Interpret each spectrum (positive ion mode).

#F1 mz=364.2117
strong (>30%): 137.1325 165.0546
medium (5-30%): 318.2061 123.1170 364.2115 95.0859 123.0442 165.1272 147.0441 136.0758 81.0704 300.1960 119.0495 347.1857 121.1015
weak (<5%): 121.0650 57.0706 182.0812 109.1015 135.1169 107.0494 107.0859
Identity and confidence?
The ion is C20H30NO5+. Likely class: Carboxylic acids and derivatives. Retention 4.8 min.
Peak formulas, by exact mass: m/z 364.2115 precursor; m/z 347.1857 C20H27O5+ (loss of NH3); m/z 318.2061 C19H28NO3+ (loss of CH2O2); m/z 300.1960 C19H26NO2+ (loss of CH2O2 + H2O); m/z 182.0812 C9H12NO3+ (loss of C11H18O2); m/z 165.1272 C11H17O+ (loss of C9H13NO4); m/z 165.0546 C9H9O3+ (loss of C11H21NO2); m/z 147.0441 C9H7O2+; m/z 137.1325 C10H17+; m/z 136.0758 C8H10NO+; m/z 123.1170 C9H15+; m/z 123.0442 C7H7O2+; m/z 121.1015 C9H13+; m/z 121.0650 C8H9O+; m/z 119.0495 C8H7O+; m/z 109.1015 C8H13+; m/z 95.0859 C7H11+; m/z 81.0704 C6H9+; m/z 57.0706 C4H9+

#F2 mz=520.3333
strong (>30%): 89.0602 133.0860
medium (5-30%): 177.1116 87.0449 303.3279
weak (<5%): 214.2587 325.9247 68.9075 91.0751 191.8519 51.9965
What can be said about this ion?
C22H46O12, seen as [M+NH4]+; assigned to undecaethylene glycol, OCCOCCOCCOCCOCCOCCOCCOCCOCCOCCOCCO. Retention 4.9 min.
Ranked candidates for C22H46O12 [M+NH4]+: undecaethylene glycol, OCCOCCOCCOCCOCCOCCOCCOCCOCCOCCOCCO (94%); none of these (6%)
Peak formulas, by exact mass: m/z 177.1116 C8H17O4+ (piece *CCOCCOCCOCCO); m/z 133.0860 C6H13O3+ (piece *CCOCCOCCO); m/z 89.0602 C4H9O2+ (piece *CCOCCO); m/z 87.0449 C4H7O2+

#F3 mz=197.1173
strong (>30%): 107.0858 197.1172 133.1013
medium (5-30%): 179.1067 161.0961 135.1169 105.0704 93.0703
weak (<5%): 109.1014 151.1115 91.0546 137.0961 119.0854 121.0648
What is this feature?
[M+H]+ of Loliolide (C11H16O3); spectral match. CC1(C)CC(O)CC2(C)OC(=O)C=C12. Belongs to Organoheterocyclic compounds > Benzofurans. Retention 5.0 min.
Peak formulas, by exact mass: m/z 197.1172 precursor; m/z 179.1067 C11H15O2+ (loss of H2O); m/z 161.0961 C11H13O+ (loss of 2 H2O); m/z 151.1115 C10H15O+ (loss of CH2O2); m/z 137.0961 C9H13O+ (loss of C2H4O2); m/z 135.1169 C10H15+ (loss of CH2O3); m/z 133.1013 C10H13+ (loss of CH2O2 + H2O); m/z 121.0648 C8H9O+ (loss of C3H8O2); m/z 119.0854 C9H11+ (loss of C2H6O3); m/z 109.1014 C8H13+ (loss of C3H4O3); m/z 107.0858 C8H11+ (loss of C3H6O3); m/z 105.0704 C8H9+ (loss of C3H8O3); m/z 93.0703 C7H9+ (loss of C4H8O3); m/z 91.0546 C7H7+ (loss of C4H10O3)

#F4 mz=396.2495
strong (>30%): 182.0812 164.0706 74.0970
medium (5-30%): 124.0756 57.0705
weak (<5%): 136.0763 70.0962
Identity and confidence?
Ion formula probably C20H34N3O5+. Another ion of the same compound would help confirm this. Retention 5.1 min.
Peak formulas, by exact mass: m/z 182.0812 C9H12NO3+; m/z 164.0706 C9H10NO2+; m/z 136.0763 C8H10NO+; m/z 124.0756 C7H10NO+; m/z 74.0970 C4H12N+; m/z 57.0705 C4H9+

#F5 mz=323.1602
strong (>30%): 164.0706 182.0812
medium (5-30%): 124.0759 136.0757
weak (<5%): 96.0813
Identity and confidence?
Ion formula probably C16H23N2O5+. Retention 5.1 min.
Peak formulas, by exact mass: m/z 182.0812 C9H12NO3+ (loss of C7H11NO2); m/z 164.0706 C9H10NO2+ (loss of C7H13NO3); m/z 136.0757 C8H10NO+ (loss of C8H13NO4); m/z 124.0759 C7H10NO+ (loss of C9H13NO4)

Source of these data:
Sample origin: Nodularia sphaerocarpa PCC 7804
Instrument: Q Exactive HF
Sample: extract: solid phase extraction; material: culture supernatant; setting: shaking flask culture
Dataset: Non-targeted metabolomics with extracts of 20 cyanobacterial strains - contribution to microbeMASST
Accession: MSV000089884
